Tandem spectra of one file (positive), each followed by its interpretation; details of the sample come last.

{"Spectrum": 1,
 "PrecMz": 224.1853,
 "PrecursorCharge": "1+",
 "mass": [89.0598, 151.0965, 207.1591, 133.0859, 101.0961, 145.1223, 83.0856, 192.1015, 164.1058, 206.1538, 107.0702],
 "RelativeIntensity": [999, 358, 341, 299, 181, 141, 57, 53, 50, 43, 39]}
Best structure, with high confidence: Triethylene glycol monobutyl ether, CCCCOCCOCCOCCO (C10H22O4, [M+NH4]+). Likely class: Organooxygen compounds. It comes off at 231 s.
Possible structures for C10H22O4 [M+NH4]+ (probability): 0.95 Triethylene glycol monobutyl ether, CCCCOCCOCCOCCO | 0.05 something else
Peaks: 83.0856: C6H11+ | 89.0598: C4H9O2+ (*CCOCCO) | 101.0961: C6H13O+ (*CCOCCCC) | 145.1223: C8H17O2+ (*CCOCCOCCCC) | 151.0965: C6H15O4+ (*OCCOCCOCCO) | 207.1591: C10H23O4+ loss of NH3

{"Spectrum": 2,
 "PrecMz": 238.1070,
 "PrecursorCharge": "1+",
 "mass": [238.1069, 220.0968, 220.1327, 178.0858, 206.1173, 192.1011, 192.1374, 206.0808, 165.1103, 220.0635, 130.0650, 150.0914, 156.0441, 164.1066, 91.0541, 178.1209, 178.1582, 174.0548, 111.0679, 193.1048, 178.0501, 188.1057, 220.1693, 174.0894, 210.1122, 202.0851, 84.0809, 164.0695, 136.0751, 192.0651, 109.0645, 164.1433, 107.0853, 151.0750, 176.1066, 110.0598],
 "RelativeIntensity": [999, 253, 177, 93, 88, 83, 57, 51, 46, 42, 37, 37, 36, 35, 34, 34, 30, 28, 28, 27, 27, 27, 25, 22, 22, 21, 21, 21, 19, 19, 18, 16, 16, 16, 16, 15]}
Ion formula C12H16NO4+; adduct and structure open. It comes off at 178 s.
Peaks: 84.0809: C5H10N+ | 91.0541: C7H7+ | 107.0853: C8H11+ | 109.0645: C7H9O+ | 110.0598: C6H8NO+ | 130.0650: C9H8N+ | 136.0751: C8H10NO+ | 150.0914: C9H12NO+ loss of C3H4O3 | 151.0750: C9H11O2+ loss of C3H5NO2 | 156.0441: C10H6NO+ loss of C2H10O3 | 164.1066: C10H14NO+ loss of C2H2O3 | 174.0548: C10H8NO2+ loss of C2H8O2 | 176.1066: C11H14NO+ loss of CH2O3 | 178.0501: C9H8NO3+ loss of C3H8O | 178.0858: C10H12NO2+ loss of C2H4O2 | 192.0651: C10H10NO3+ loss of C2H6O | 192.1011: C11H14NO2+ loss of CH2O2 | 206.0808: C11H12NO3+ loss of CH4O | 210.1122: C11H16NO3+ loss of CO | 220.0968: C12H14NO3+ loss of H2O | 238.1069: C12H16NO4+ (precursor)

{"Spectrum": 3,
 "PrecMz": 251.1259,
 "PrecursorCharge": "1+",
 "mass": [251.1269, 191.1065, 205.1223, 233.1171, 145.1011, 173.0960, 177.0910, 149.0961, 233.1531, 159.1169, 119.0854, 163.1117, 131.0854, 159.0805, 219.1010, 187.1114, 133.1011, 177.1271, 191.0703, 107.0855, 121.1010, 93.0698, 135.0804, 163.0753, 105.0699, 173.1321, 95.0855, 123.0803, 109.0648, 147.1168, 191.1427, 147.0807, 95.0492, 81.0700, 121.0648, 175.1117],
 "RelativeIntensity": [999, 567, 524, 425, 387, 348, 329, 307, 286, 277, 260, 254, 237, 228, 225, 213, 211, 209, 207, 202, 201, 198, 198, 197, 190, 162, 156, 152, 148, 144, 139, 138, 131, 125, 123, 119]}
Ion formula C14H19O4+; adduct and structure open. It comes off at 271 s.
Peaks: 81.0700: C6H9+ | 93.0698: C7H9+ | 95.0492: C6H7O+ | 95.0855: C7H11+ | 105.0699: C8H9+ | 107.0855: C8H11+ | 109.0648: C7H9O+ | 119.0854: C9H11+ | 121.0648: C8H9O+ | 121.1010: C9H13+ | 123.0803: C8H11O+ | 131.0854: C10H11+ | 133.1011: C10H13+ | 135.0804: C9H11O+ | 145.1011: C11H13+ | 147.0807: C10H11O+ | 147.1168: C11H15+ | 149.0961: C10H13O+ | 159.0805: C11H11O+ loss of C3H8O3 | 159.1169: C12H15+ loss of C2H4O4 | 163.0753: C10H11O2+ loss of C4H8O2 | 163.1117: C11H15O+ loss of C3H4O3 | 173.0960: C12H13O+ loss of C2H6O3 | 173.1321: C13H17+ loss of CH2O4 | 175.1117: C12H15O+ loss of C2H4O3 | 177.0910: C11H13O2+ loss of C3H6O2 | 177.1271: C12H17O+ loss of C2H2O3 | 187.1114: C13H15O+ loss of CH2O2 + H2O | 191.0703: C11H11O3+ loss of C3H8O | 191.1065: C12H15O2+ loss of C2H4O2 | 205.1223: C13H17O2+ loss of CH2O2 | 219.1010: C13H15O3+ loss of CH4O | 233.1171: C14H17O3+ loss of H2O | 251.1269: C14H19O4+ (precursor)

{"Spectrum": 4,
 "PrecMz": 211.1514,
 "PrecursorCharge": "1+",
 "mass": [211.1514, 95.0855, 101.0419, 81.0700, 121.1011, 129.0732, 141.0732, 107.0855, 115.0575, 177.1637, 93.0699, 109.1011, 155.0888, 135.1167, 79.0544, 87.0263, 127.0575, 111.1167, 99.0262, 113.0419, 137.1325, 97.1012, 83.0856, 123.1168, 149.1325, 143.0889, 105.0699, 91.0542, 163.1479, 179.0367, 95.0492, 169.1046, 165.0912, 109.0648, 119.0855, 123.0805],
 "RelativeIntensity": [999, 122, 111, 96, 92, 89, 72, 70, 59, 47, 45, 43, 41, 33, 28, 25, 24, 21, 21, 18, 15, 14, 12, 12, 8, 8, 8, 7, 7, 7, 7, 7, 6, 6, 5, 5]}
Ion formula C13H23S+; adduct and structure open. It comes off at 169 s.
Peaks: 79.0544: C6H7+ | 81.0700: C6H9+ | 83.0856: C6H11+ | 87.0263: C4H7S+ | 91.0542: C7H7+ | 93.0699: C7H9+ | 95.0855: C7H11+ | 97.1012: C7H13+ | 99.0262: C5H7S+ | 101.0419: C5H9S+ | 105.0699: C8H9+ | 107.0855: C8H11+ | 109.1011: C8H13+ | 111.1167: C8H15+ | 113.0419: C6H9S+ loss of C7H14 | 115.0575: C6H11S+ loss of C7H12 | 119.0855: C9H11+ loss of C4H12S | 121.1011: C9H13+ loss of C4H10S | 123.1168: C9H15+ loss of C4H8S | 127.0575: C7H11S+ loss of C6H12 | 129.0732: C7H13S+ loss of C6H10 | 135.1167: C10H15+ loss of C3H8S | 137.1325: C10H17+ loss of C3H6S | 141.0732: C8H13S+ loss of C5H10 | 143.0889: C8H15S+ loss of C5H8 | 149.1325: C11H17+ loss of C2H6S | 155.0888: C9H15S+ loss of C4H8 | 163.1479: C12H19+ loss of CH4S | 169.1046: C10H17S+ loss of C3H6 | 177.1637: C13H21+ loss of H2S | 211.1514: C13H23S+ (precursor)

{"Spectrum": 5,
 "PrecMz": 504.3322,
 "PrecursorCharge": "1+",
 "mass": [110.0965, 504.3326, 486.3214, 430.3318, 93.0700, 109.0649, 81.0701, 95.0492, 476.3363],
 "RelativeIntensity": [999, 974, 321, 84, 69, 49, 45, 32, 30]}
Ion formula C29H46NO6+; adduct and structure open. It comes off at 278 s.
Peaks: 81.0701: C6H9+ | 93.0700: C7H9+ | 109.0649: C7H9O+ | 110.0965: C7H12N+ | 430.3318: C27H44NO3+ loss of C2H2O3 | 486.3214: C29H44NO5+ loss of H2O | 504.3326: C29H46NO6+ (precursor)

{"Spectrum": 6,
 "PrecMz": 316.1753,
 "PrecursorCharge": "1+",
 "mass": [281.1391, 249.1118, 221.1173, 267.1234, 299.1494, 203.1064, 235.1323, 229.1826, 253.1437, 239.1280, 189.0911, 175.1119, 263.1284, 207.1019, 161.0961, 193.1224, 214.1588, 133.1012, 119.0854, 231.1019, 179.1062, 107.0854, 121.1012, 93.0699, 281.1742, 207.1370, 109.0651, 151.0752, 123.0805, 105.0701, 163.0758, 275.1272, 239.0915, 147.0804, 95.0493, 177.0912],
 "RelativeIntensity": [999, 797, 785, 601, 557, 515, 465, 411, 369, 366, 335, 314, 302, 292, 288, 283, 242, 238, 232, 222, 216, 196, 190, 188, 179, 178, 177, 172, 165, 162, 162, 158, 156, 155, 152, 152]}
Ion C15H26NO6+, likely [M+NH4]+ of C15H22O6; structure open. It comes off at 268 s.
Peaks: 93.0699: C7H9+ | 95.0493: C6H7O+ | 105.0701: C8H9+ | 107.0854: C8H11+ | 109.0651: C7H9O+ | 119.0854: C9H11+ | 121.1012: C9H13+ | 123.0805: C8H11O+ | 133.1012: C10H13+ | 147.0804: C10H11O+ | 151.0752: C9H11O2+ | 161.0961: C11H13O+ | 163.0758: C10H11O2+ | 175.1119: C12H15O+ | 179.1062: C11H15O2+ | 189.0911: C12H13O2+ | 193.1224: C12H17O2+ | 203.1064: C13H15O2+ | 207.1019: C12H15O3+ | 207.1370: C13H19O2+ | 221.1173: C13H17O3+ loss of C2H9NO3 | 231.1019: C14H15O3+ loss of CH11NO3 | 235.1323: C14H19O3+ loss of CH7NO3 | 239.0915: C12H15O5+ loss of C3H11NO | 239.1280: C13H19O4+ loss of C2H7NO2 | 249.1118: C14H17O4+ loss of CH9NO2 | 253.1437: C14H21O4+ loss of CH5NO2 | 263.1284: C15H19O4+ loss of 2 H2O + NH3 | 267.1234: C14H19O5+ loss of CH7NO | 281.1391: C15H21O5+ loss of H2O + NH3 | 299.1494: C15H23O6+ loss of NH3

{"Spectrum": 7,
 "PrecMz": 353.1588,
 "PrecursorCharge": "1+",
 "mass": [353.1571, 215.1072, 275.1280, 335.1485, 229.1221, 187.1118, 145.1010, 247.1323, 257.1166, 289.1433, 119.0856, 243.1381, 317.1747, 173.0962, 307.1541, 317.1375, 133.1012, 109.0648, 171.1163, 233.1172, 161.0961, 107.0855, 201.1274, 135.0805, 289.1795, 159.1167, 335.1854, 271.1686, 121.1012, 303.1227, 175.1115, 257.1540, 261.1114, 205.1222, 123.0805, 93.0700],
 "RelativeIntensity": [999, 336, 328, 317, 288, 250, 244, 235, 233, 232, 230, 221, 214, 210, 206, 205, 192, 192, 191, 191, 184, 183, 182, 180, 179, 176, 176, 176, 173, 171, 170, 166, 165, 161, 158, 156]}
Not annotated. It comes off at 272 s.

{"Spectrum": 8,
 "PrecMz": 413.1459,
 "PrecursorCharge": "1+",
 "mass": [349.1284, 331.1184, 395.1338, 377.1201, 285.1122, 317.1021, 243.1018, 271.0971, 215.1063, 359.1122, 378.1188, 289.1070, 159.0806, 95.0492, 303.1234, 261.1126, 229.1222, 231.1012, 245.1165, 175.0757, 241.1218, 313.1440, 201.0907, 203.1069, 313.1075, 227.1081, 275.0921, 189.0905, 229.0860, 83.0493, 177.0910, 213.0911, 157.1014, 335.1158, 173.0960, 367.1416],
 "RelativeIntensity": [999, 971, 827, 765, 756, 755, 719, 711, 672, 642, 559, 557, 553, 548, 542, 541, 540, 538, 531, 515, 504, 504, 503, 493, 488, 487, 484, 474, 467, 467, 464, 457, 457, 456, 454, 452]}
Ion C19H25O10+, likely [M+H]+ of C19H24O10; structure open. It comes off at 183 s.
Peaks: 83.0493: C5H7O+ | 95.0492: C6H7O+ | 157.1014: C12H13+ | 159.0806: C11H11O+ | 173.0960: C12H13O+ | 175.0757: C11H11O2+ | 177.0910: C11H13O2+ | 189.0905: C12H13O2+ | 201.0907: C13H13O2+ | 203.1069: C13H15O2+ | 213.0911: C14H13O2+ | 215.1063: C14H15O2+ | 229.0860: C14H13O3+ | 229.1222: C15H17O2+ | 231.1012: C14H15O3+ | 241.1218: C16H17O2+ | 243.1018: C15H15O3+ | 245.1165: C15H17O3+ | 261.1126: C15H17O4+ | 271.0971: C16H15O4+ | 275.0921: C15H15O5+ | 285.1122: C17H17O4+ | 289.1070: C16H17O5+ | 303.1234: C17H19O5+ | 313.1075: C18H17O5+ | 317.1021: C17H17O6+ loss of C2H8O4 | 331.1184: C18H19O6+ loss of CH6O4 | 349.1284: C18H21O7+ loss of CH2O2 + H2O | 359.1122: C19H19O7+ loss of 3 H2O | 395.1338: C19H23O9+ loss of H2O

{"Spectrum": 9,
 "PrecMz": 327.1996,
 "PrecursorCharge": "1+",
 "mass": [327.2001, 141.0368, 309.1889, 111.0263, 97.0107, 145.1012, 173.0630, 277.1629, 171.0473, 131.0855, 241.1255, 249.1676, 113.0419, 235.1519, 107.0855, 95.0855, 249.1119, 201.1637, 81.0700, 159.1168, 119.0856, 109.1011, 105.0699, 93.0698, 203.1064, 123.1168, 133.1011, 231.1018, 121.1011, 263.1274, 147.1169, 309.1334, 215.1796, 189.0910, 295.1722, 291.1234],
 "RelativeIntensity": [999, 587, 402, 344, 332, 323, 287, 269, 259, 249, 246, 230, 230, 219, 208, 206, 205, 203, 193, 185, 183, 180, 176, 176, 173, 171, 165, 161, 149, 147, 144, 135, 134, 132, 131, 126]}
Ion formula C18H31O3S+; adduct and structure open. It comes off at 228 s.
Peaks: 81.0700: C6H9+ | 93.0698: C7H9+ | 95.0855: C7H11+ | 97.0107: C5H5S+ | 105.0699: C8H9+ | 107.0855: C8H11+ | 109.1011: C8H13+ | 111.0263: C6H7S+ | 113.0419: C6H9S+ | 119.0856: C9H11+ | 121.1011: C9H13+ | 123.1168: C9H15+ | 131.0855: C10H11+ | 133.1011: C10H13+ | 141.0368: C7H9OS+ | 145.1012: C11H13+ | 147.1169: C11H15+ | 159.1168: C12H15+ | 171.0473: C8H11O2S+ | 173.0630: C8H13O2S+ | 201.1637: C15H21+ | 215.1796: C16H23+ | 235.1519: C15H23S+ loss of C3H8O3 | 241.1255: C13H21O2S+ loss of C5H10O | 249.1676: C16H25S+ loss of C2H6O3 | 277.1629: C17H25OS+ loss of CH6O2 | 295.1722: C17H27O2S+ loss of CH4O | 309.1889: C18H29O2S+ loss of H2O | 327.2001: C18H31O3S+ (precursor)

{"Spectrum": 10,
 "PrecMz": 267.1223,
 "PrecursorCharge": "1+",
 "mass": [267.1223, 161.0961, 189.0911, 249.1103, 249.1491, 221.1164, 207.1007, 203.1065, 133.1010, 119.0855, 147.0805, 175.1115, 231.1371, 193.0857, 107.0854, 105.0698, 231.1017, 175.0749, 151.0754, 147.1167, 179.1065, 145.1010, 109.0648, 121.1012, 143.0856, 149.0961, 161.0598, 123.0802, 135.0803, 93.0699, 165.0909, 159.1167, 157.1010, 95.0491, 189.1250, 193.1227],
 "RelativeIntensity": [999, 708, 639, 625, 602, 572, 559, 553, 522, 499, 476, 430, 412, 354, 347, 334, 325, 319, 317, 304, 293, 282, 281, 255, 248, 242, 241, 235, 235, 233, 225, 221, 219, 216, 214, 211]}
Ion formula C14H19O5+; adduct and structure open. It comes off at 218 s.
Possible structures for C14H18O5 [M+H]+ (probability): 0.10 CC1C(=O)OC2C(=O)C3(CCC(=O)O3)C(C)CCC12 | 0.90 something else
Peaks: 93.0699: C7H9+ | 95.0491: C6H7O+ | 105.0698: C8H9+ | 107.0854: C8H11+ | 109.0648: C7H9O+ | 119.0855: C9H11+ | 121.1012: C9H13+ | 123.0802: C8H11O+ | 133.1010: C10H13+ | 135.0803: C9H11O+ | 143.0856: C11H11+ | 145.1010: C11H13+ | 147.0805: C10H11O+ | 147.1167: C11H15+ | 149.0961: C10H13O+ | 151.0754: C9H11O2+ | 157.1010: C12H13+ | 159.1167: C12H15+ | 161.0598: C10H9O2+ | 161.0961: C11H13O+ | 165.0909: C10H13O2+ | 175.0749: C11H11O2+ loss of C3H8O3 | 175.1115: C12H15O+ loss of C2H4O4 | 179.1065: C11H15O2+ loss of C3H4O3 | 189.0911: C12H13O2+ loss of C2H6O3 | 193.0857: C11H13O3+ loss of C3H6O2 | 193.1227: C12H17O2+ loss of C2H2O3 | 203.1065: C13H15O2+ loss of CH2O2 + H2O | 207.1007: C12H15O3+ loss of C2H4O2 | 221.1164: C13H17O3+ loss of CH2O2 | 231.1017: C14H15O3+ loss of 2 H2O | 267.1223: C14H19O5+ (precursor)

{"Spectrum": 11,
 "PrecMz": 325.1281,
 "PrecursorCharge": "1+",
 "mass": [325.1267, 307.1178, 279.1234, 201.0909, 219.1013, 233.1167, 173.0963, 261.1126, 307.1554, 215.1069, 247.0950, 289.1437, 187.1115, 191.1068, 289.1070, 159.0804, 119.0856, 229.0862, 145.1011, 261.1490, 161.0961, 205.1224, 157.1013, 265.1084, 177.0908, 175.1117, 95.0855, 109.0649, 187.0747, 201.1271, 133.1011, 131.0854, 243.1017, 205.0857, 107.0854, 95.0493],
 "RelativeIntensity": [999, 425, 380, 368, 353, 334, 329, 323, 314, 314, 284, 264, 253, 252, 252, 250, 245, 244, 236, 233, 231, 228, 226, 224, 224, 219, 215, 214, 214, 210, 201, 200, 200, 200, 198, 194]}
Ion formula C16H21O7+; adduct and structure open. It comes off at 214 s.
Peaks: 95.0493: C6H7O+ | 95.0855: C7H11+ | 107.0854: C8H11+ | 109.0649: C7H9O+ | 119.0856: C9H11+ | 131.0854: C10H11+ | 133.1011: C10H13+ | 145.1011: C11H13+ | 157.1013: C12H13+ | 159.0804: C11H11O+ | 161.0961: C11H13O+ | 173.0963: C12H13O+ | 175.1117: C12H15O+ | 177.0908: C11H13O2+ | 187.0747: C12H11O2+ | 187.1115: C13H15O+ | 191.1068: C12H15O2+ | 201.0909: C13H13O2+ | 201.1271: C14H17O+ | 205.0857: C12H13O3+ | 205.1224: C13H17O2+ | 215.1069: C14H15O2+ | 219.1013: C13H15O3+ | 229.0862: C14H13O3+ loss of C2H8O4 | 233.1167: C14H17O3+ loss of C2H4O4 | 243.1017: C15H15O3+ loss of CH6O4 | 261.1126: C15H17O4+ loss of CH2O2 + H2O | 265.1084: C14H17O5+ loss of C2H4O2 | 279.1234: C15H19O5+ loss of CH2O2 | 289.1070: C16H17O5+ loss of 2 H2O | 307.1178: C16H19O6+ loss of H2O | 325.1267: C16H21O7+ (precursor)

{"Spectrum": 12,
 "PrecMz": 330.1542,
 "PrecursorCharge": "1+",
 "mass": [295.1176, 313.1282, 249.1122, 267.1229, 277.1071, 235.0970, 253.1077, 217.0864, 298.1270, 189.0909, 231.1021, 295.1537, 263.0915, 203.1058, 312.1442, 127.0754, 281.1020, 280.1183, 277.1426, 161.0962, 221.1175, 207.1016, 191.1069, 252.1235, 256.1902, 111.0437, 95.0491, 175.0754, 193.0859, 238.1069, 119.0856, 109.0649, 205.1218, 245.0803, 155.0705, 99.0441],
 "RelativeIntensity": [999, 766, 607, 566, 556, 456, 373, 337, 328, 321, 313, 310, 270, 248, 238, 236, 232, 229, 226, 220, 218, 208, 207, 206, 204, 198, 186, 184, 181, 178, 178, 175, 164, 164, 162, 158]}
Ion formula C15H24NO7+; adduct and structure open. It comes off at 209 s.
Peaks: 95.0491: C6H7O+ | 99.0441: C5H7O2+ | 109.0649: C7H9O+ | 111.0437: C6H7O2+ | 119.0856: C9H11+ | 127.0754: C7H11O2+ | 155.0705: C8H11O3+ | 161.0962: C11H13O+ | 175.0754: C11H11O2+ | 189.0909: C12H13O2+ | 191.1069: C12H15O2+ | 193.0859: C11H13O3+ | 203.1058: C13H15O2+ | 205.1218: C13H17O2+ | 207.1016: C12H15O3+ | 217.0864: C13H13O3+ | 221.1175: C13H17O3+ | 231.1021: C14H15O3+ loss of CH9NO4 | 235.0970: C13H15O4+ loss of C2H9NO3 | 238.1069: C12H16NO4+ loss of C3H8O3 | 245.0803: C14H13O4+ loss of CH11NO3 | 249.1122: C14H17O4+ loss of CH7NO3 | 252.1235: C13H18NO4+ loss of C2H6O3 | 253.1077: C13H17O5+ loss of C2H7NO2 | 263.0915: C14H15O5+ loss of CH9NO2 | 267.1229: C14H19O5+ loss of CH5NO2 | 277.1071: C15H17O5+ loss of 2 H2O + NH3 | 280.1183: C14H18NO5+ loss of CH6O2 | 281.1020: C14H17O6+ loss of CH7NO | 295.1176: C15H19O6+ loss of H2O + NH3 | 298.1270: C14H20NO6+ loss of CH4O | 312.1442: C15H22NO6+ loss of H2O | 313.1282: C15H21O7+ loss of NH3

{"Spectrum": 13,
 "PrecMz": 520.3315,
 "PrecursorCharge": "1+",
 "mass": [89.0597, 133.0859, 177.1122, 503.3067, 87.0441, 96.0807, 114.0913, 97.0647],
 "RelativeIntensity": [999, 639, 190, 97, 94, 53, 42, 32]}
Ion formula C22H50NO12+; adduct and structure open. Likely class: Organooxygen compounds. It comes off at 187 s.
Peaks: 87.0441: C4H7O2+ | 89.0597: C4H9O2+ | 133.0859: C6H13O3+ | 177.1122: C8H17O4+ | 503.3067: C22H47O12+ loss of NH3

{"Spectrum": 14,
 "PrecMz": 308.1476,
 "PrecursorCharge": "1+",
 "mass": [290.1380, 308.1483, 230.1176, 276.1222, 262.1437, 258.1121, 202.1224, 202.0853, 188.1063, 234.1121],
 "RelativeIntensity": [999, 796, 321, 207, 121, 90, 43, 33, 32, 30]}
Ion formula C16H22NO5+; adduct and structure open. It comes off at 194 s.
Peaks: 202.1224: C13H16NO+ | 230.1176: C14H16NO2+ loss of C2H6O3 | 258.1121: C15H16NO3+ loss of CH6O2 | 262.1437: C15H20NO3+ loss of CH2O2 | 276.1222: C15H18NO4+ loss of CH4O | 290.1380: C16H20NO4+ loss of H2O | 308.1483: C16H22NO5+ (precursor)

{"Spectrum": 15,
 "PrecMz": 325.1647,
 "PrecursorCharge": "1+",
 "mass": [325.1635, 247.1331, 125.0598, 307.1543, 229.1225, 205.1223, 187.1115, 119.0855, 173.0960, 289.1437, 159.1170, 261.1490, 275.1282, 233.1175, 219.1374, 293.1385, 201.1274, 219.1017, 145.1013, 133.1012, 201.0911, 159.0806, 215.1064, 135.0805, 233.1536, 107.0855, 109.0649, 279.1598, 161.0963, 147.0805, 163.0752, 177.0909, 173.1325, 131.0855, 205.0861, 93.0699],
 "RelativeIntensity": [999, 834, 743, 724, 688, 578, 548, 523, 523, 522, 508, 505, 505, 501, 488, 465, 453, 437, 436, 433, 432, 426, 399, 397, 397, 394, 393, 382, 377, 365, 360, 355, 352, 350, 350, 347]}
Ion formula C17H25O6+; adduct and structure open. It comes off at 281 s.
Peaks: 93.0699: C7H9+ | 107.0855: C8H11+ | 109.0649: C7H9O+ | 119.0855: C9H11+ | 125.0598: C7H9O2+ | 131.0855: C10H11+ | 133.1012: C10H13+ | 135.0805: C9H11O+ | 145.1013: C11H13+ | 147.0805: C10H11O+ | 159.0806: C11H11O+ | 159.1170: C12H15+ | 161.0963: C11H13O+ | 163.0752: C10H11O2+ | 173.0960: C12H13O+ | 173.1325: C13H17+ | 177.0909: C11H13O2+ | 187.1115: C13H15O+ | 201.1274: C14H17O+ | 205.0861: C12H13O3+ | 205.1223: C13H17O2+ | 215.1064: C14H15O2+ | 219.1017: C13H15O3+ | 219.1374: C14H19O2+ | 229.1225: C15H17O2+ loss of C2H8O4 | 233.1175: C14H17O3+ loss of C3H8O3 | 233.1536: C15H21O2+ loss of C2H4O4 | 247.1331: C15H19O3+ loss of C2H6O3 | 261.1490: C16H21O3+ loss of CH2O2 + H2O | 275.1282: C16H19O4+ loss of CH6O2 | 279.1598: C16H23O4+ loss of CH2O2 | 289.1437: C17H21O4+ loss of 2 H2O | 293.1385: C16H21O5+ loss of CH4O | 307.1543: C17H23O5+ loss of H2O | 325.1635: C17H25O6+ (precursor)

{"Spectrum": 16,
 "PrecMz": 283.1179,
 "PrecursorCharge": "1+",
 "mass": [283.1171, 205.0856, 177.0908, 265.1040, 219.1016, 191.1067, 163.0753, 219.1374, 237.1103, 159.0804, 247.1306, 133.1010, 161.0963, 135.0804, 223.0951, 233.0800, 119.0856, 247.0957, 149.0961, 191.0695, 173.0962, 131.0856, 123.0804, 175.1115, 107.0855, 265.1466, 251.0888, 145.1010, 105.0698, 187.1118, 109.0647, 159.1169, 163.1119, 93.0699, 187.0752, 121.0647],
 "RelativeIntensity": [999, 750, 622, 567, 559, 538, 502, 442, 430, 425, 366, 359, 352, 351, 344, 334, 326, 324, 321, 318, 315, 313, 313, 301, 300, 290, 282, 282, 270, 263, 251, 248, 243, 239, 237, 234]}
Ion formula C14H19O6+; adduct and structure open. It comes off at 204 s.
Peaks: 93.0699: C7H9+ | 105.0698: C8H9+ | 107.0855: C8H11+ | 109.0647: C7H9O+ | 119.0856: C9H11+ | 121.0647: C8H9O+ | 123.0804: C8H11O+ | 131.0856: C10H11+ | 133.1010: C10H13+ | 135.0804: C9H11O+ | 145.1010: C11H13+ | 149.0961: C10H13O+ | 159.0804: C11H11O+ | 159.1169: C12H15+ | 161.0963: C11H13O+ | 163.0753: C10H11O2+ | 163.1119: C11H15O+ | 173.0962: C12H13O+ | 175.1115: C12H15O+ | 177.0908: C11H13O2+ | 187.0752: C12H11O2+ loss of C2H8O4 | 187.1118: C13H15O+ loss of CH4O5 | 191.0695: C11H11O3+ loss of C3H8O3 | 191.1067: C12H15O2+ loss of C2H4O4 | 205.0856: C12H13O3+ loss of C2H6O3 | 219.1016: C13H15O3+ loss of CH2O2 + H2O | 233.0800: C13H13O4+ loss of CH6O2 | 247.0957: C14H15O4+ loss of 2 H2O | 283.1171: C14H19O6+ (precursor)

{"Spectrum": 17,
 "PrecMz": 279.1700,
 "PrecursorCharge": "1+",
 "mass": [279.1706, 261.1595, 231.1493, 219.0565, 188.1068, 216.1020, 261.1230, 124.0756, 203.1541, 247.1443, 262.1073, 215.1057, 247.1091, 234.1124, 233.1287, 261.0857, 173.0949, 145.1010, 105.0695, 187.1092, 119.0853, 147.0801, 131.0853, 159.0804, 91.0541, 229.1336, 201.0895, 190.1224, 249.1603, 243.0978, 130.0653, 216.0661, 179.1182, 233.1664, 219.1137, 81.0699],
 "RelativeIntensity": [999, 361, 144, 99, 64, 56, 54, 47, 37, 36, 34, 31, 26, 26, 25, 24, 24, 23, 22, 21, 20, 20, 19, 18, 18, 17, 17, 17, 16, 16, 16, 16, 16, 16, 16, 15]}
Formula C15H22N2O3 ([M+H]+), rings plus double bonds: 6. No structure assigned. It comes off at 177 s.
Peaks: 81.0699: C6H9+ | 91.0541: C7H7+ | 105.0695: C8H9+ | 119.0853: C9H11+ | 124.0756: C7H10NO+ | 130.0653: C9H8N+ | 131.0853: C10H11+ | 145.1010: C11H13+ | 147.0801: C10H11O+ | 159.0804: C11H11O+ | 179.1182: C10H15N2O+ | 188.1068: C12H14NO+ loss of C3H9NO2 | 190.1224: C12H16NO+ loss of C3H7NO2 | 203.1541: C13H19N2+ loss of C2H4O3 | 215.1057: C14H15O2+ loss of CH8N2O | 216.1020: C13H14NO2+ loss of C2H9NO | 219.1137: C12H15N2O2+ loss of C3H8O | 229.1336: C14H17N2O+ loss of CH6O2 | 231.1493: C14H19N2O+ loss of CH4O2 | 233.1287: C13H17N2O2+ loss of C2H6O | 234.1124: C13H16NO3+ loss of C2H7N | 247.1443: C14H19N2O2+ loss of CH4O | 249.1603: C14H21N2O2+ loss of CH2O | 261.1595: C15H21N2O2+ loss of H2O | 279.1706: C15H23N2O3+ (precursor)

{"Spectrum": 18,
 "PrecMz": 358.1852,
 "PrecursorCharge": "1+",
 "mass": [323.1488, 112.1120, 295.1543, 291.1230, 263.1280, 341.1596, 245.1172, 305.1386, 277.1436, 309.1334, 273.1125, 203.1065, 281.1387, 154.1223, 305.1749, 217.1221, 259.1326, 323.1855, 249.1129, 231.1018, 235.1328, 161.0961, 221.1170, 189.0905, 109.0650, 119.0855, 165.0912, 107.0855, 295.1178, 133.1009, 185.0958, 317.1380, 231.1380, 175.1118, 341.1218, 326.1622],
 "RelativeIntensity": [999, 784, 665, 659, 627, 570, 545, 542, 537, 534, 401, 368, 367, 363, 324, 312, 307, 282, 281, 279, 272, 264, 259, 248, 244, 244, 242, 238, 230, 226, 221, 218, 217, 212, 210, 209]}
Ion formula C17H28NO7+; adduct and structure open. It comes off at 259 s.
Peaks: 107.0855: C8H11+ | 109.0650: C7H9O+ | 119.0855: C9H11+ | 133.1009: C10H13+ | 154.1223: C9H16NO+ | 161.0961: C11H13O+ | 165.0912: C10H13O2+ | 175.1118: C12H15O+ | 185.0958: C13H13O+ | 189.0905: C12H13O2+ | 217.1221: C14H17O2+ | 221.1170: C13H17O3+ | 231.1018: C14H15O3+ | 231.1380: C15H19O2+ | 235.1328: C14H19O3+ | 245.1172: C15H17O3+ | 249.1129: C14H17O4+ | 259.1326: C16H19O3+ loss of CH9NO4 | 263.1280: C15H19O4+ loss of C2H9NO3 | 273.1125: C16H17O4+ loss of CH11NO3 | 277.1436: C16H21O4+ loss of CH7NO3 | 281.1387: C15H21O5+ loss of C2H7NO2 | 291.1230: C16H19O5+ loss of CH9NO2 | 295.1178: C15H19O6+ loss of C2H9NO | 295.1543: C16H23O5+ loss of CH5NO2 | 305.1386: C17H21O5+ loss of 2 H2O + NH3 | 309.1334: C16H21O6+ loss of CH7NO | 323.1488: C17H23O6+ loss of H2O + NH3 | 341.1596: C17H25O7+ loss of NH3

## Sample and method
Source given for the study: environmental samples
MS platform: Q Exactive
Preparation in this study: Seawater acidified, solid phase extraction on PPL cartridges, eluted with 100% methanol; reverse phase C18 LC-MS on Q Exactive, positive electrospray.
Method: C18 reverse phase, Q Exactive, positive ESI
Extract: solid phase extraction (PPL), methanol
Material: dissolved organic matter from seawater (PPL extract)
Dataset: Lab ETNP 2017 and 2018
